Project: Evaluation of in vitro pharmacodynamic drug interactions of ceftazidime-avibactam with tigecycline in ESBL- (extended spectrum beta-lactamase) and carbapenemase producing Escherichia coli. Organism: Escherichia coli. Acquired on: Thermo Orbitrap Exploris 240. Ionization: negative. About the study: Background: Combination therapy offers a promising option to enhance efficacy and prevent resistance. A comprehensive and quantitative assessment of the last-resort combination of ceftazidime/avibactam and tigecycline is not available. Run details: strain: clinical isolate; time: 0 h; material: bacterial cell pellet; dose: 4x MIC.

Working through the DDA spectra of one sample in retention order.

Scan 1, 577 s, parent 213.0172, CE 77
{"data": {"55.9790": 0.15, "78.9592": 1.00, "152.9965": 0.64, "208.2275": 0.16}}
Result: Composition C5H10O7P-; not identified further. Confidence 0.98.
Peak formulas, by exact mass: 78.9592: O3P- | 152.9965: C3H6O5P- (loss of C2H4O2)

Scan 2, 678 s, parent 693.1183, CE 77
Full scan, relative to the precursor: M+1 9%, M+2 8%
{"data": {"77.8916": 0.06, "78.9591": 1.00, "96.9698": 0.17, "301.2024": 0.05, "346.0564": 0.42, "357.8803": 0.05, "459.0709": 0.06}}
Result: Composition C20H27N10O14P2-; not identified further. Likely class: Purine nucleotides. Confidence 0.98.
Peak formulas, by exact mass: 78.9591: O3P- | 96.9698: H2O4P-

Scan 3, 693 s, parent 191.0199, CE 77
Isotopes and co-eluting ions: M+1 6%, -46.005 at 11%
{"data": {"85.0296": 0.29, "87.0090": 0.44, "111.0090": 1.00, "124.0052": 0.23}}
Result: Composition C6H7O7-; not identified further. Likely class: Carboxylic acids and derivatives. Confidence 1.00.
Peak formulas, by exact mass: 85.0296: C4H5O2- | 87.0090: C3H3O3- | 111.0090: C5H3O3- (loss of CH4O4)

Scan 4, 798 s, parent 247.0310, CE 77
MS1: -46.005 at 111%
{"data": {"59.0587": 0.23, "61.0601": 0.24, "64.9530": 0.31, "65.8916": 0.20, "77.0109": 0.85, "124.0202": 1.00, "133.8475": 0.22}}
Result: Unassigned.

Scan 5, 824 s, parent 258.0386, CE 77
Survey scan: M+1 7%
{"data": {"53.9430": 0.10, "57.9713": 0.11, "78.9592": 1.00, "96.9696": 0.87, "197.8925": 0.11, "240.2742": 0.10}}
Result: Likely formula C6H14NO8P ([M-H]-, ion C6H13NO8P-). Confidence 0.95.
Peak formulas, by exact mass: 78.9592: O3P- | 96.9696: H2O4P-
Ranked candidates for C6H14NO8P [M-H]-: 0.16 Glucosamine-1P, NC1C(OP(=O)(O)O)OC(CO)C(O)C1O | 0.08 Glucosamine 6-phosphate, NC1C(O)OC(COP(=O)(O)O)C(O)C1O | 0.05 glycero-3-phosphoserine, NC(COP(=O)(O)OCC(O)CO)C(=O)O | 0.71 none of these

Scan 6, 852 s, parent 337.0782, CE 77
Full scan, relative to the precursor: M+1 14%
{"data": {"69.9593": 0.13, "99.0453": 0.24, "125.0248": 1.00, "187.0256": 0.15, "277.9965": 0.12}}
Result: Likely formula C12H18O11 ([M-H]-, ion C12H17O11-). Confidence 0.98.
Peak formulas, by exact mass: 99.0453: C5H7O2- | 125.0248: C6H5O3- | 187.0256: C7H7O6-
Ranked candidates for C12H18O11 [M-H]-: 0.15 O=C(O)CC(CC(=O)O)(CC(=O)O)OC1OCC(O)C(O)C1O (in silico) | 0.85 none of these
